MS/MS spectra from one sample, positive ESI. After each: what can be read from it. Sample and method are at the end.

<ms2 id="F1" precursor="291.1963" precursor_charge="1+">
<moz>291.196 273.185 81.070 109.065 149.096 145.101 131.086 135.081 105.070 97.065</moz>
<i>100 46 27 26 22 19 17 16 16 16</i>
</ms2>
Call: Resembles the [M+H-2H2O]+ spectrum of FA 18:2;O3 (m/z 293.2111); the precursor differs by -H2. That gives C18H27O3+. Treat the relationship as a lead only. Retention time: 8.0 min.
Peak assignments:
81.070 C6H9+
97.065 C6H9O+
105.070 C8H9+
109.065 C7H9O+
131.086 C10H11+
135.081 C9H11O+
145.101 C11H13+
149.096 C10H13O+
273.185 C18H25O2+
291.196 C18H27O3+ precursor

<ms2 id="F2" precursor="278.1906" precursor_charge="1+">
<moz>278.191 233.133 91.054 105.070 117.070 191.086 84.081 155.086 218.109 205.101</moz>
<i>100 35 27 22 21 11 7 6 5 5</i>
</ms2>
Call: C20H23N, seen as [M+H]+. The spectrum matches Amitriptyline, CN(C)CCC=C1c2ccccc2CCc2ccccc21 (MSI level 2). Belongs to Dibenzocycloheptenes. Retention time: 7.9 min.
Peak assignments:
84.081 C5H10N+
91.054 C7H7+ benzyl/tropylium
105.070 C8H9+
117.070 C9H9+
155.086 C12H11+
191.086 C15H11+
205.101 C16H13+
218.109 C17H14+•
233.133 C18H17+
278.191 C20H24N+ precursor

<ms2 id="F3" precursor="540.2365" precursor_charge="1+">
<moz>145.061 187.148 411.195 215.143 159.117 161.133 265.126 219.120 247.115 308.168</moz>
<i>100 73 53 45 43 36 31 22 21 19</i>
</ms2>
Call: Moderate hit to Inunolide-Glutathione, CC1=CCC2C(CC(C)=CCC1)OC(=O)C2CSCC(NC(=O)CCC(N)C(=O)O)C(=O)NCC(=O)O; C25H37N3O8S as [M+H]+. The formula is firmer than the structure. Retention time: 7.9 min.
Peak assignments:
145.061 C5H9N2O3+
159.117 C12H15+
161.133 C12H17+
187.148 C14H19+
215.143 C15H19O+
219.120 C14H19S+
247.115 C15H19OS+
265.126 C15H21O2S+
308.168 C17H26NO2S+
411.195 C20H31N2O5S+

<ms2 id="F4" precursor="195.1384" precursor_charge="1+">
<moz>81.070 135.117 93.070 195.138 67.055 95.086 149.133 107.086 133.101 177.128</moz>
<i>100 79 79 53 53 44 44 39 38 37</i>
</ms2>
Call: The ion is C12H19O2+. Confidence 1.00. Retention time: 8.2 min.
Peak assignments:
67.055 C5H7+
81.070 C6H9+
93.070 C7H9+
95.086 C7H11+
107.086 C8H11+
133.101 C10H13+
135.117 C10H15+
149.133 C11H17+
177.128 C12H17O+
195.138 C12H19O2+ precursor

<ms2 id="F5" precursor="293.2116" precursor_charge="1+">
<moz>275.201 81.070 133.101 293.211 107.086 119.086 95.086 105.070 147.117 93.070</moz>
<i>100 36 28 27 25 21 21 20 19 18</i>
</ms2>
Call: The ion is C18H29O3+. Likely class: Fatty Acyls. Confidence 1.00. Retention time: 7.9 min.
Peak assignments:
81.070 C6H9+
93.070 C7H9+
95.086 C7H11+
105.070 C8H9+
107.086 C8H11+
119.086 C9H11+
133.101 C10H13+
147.117 C11H15+
275.201 C18H27O2+
293.211 C18H29O3+ precursor

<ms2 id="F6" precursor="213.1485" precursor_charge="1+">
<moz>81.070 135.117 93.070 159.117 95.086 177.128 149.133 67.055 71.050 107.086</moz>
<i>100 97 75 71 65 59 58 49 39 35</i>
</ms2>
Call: The ion is C12H21O3+. Confidence 1.00. Retention time: 8.1 min.
Peak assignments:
67.055 C5H7+
71.050 C4H7O+
81.070 C6H9+
93.070 C7H9+
95.086 C7H11+
107.086 C8H11+
135.117 C10H15+
149.133 C11H17+
159.117 C12H15+
177.128 C12H17O+

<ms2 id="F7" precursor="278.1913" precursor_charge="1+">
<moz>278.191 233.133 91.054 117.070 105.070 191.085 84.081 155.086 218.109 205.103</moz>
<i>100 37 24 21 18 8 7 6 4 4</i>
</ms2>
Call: C20H23N, seen as [M+H]+. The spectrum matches Amitriptyline, c1ccc2c(c1)C(=CCCN(C)C)c1ccccc1CC2 (MSI level 2). (Dibenzocycloheptenes). Retention time: 8.1 min.
Peak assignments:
84.081 C5H10N+
91.054 C7H7+ benzyl/tropylium
105.070 C8H9+
117.070 C9H9+
155.086 C12H11+
191.085 C15H11+
218.109 C17H14+•
233.133 C18H17+
278.191 C20H24N+ precursor

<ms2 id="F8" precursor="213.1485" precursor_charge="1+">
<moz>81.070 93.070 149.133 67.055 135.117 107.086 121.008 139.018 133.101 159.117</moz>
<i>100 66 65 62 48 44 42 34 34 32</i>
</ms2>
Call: The ion is C12H21O3+. Confidence 1.00. Retention time: 8.1 min.
Peak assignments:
67.055 C5H7+
81.070 C6H9+
93.070 C7H9+
107.086 C8H11+
133.101 C10H13+
135.117 C10H15+
149.133 C11H17+
159.117 C12H15+

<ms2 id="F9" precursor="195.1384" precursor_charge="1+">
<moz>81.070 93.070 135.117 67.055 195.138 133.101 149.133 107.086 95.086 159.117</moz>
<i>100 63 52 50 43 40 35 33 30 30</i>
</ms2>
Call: The ion is C12H19O2+. Confidence 1.00. Retention time: 8.1 min.
Peak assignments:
67.055 C5H7+
81.070 C6H9+
93.070 C7H9+
95.086 C7H11+
107.086 C8H11+
133.101 C10H13+
135.117 C10H15+
149.133 C11H17+
159.117 C12H15+
195.138 C12H19O2+ precursor

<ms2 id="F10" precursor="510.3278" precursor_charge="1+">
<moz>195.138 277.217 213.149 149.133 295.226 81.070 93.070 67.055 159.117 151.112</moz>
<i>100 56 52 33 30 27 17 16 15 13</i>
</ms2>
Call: C24H48NO10+; most likely C24H44O10 as [M+NH4]+. No structure assigned. Likely class: Fatty Acyls. Confidence 0.97. Retention time: 8.2 min.
Peak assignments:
67.055 C5H7+
81.070 C6H9+
93.070 C7H9+
149.133 C11H17+
151.112 C10H15O+
159.117 C12H15+
195.138 C12H19O2+
213.149 C12H21O3+
277.217 C18H29O2+

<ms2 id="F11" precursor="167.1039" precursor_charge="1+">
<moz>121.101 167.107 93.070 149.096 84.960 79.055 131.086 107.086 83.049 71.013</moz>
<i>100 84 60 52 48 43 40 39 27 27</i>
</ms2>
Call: The ion is C10H15O2+. Confidence 0.92. Retention time: 8.0 min.
Peak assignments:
71.013 C3H3O2+
79.055 C6H7+
83.049 C5H7O+
93.070 C7H9+
107.086 C8H11+
121.101 C9H13+
131.086 C10H11+
149.096 C10H13O+
167.107 C10H15O2+ precursor

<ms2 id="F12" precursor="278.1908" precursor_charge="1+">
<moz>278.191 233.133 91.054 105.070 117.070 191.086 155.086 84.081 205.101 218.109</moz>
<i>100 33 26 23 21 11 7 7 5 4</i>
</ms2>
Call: Amitriptyline, C20H23N, [M+H]+, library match (level 2). SMILES CN(C)CCC=C1c2ccccc2CCc2ccccc21. (Benzenoids / Dibenzocycloheptenes). Retention time: 8.0 min.
Peak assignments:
84.081 C5H10N+
91.054 C7H7+ benzyl/tropylium
105.070 C8H9+
117.070 C9H9+
155.086 C12H11+
191.086 C15H11+
205.101 C16H13+
218.109 C17H14+•
233.133 C18H17+
278.191 C20H24N+ precursor

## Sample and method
Source given for the study: 818|Bacteroides thetaiotaomicron
Instrument: Q Exactive
Extract: C18 SPE, methanol-water (1:1)
Time: 0 h
Medium: PSB
Treatment: Lettuce extract
Method: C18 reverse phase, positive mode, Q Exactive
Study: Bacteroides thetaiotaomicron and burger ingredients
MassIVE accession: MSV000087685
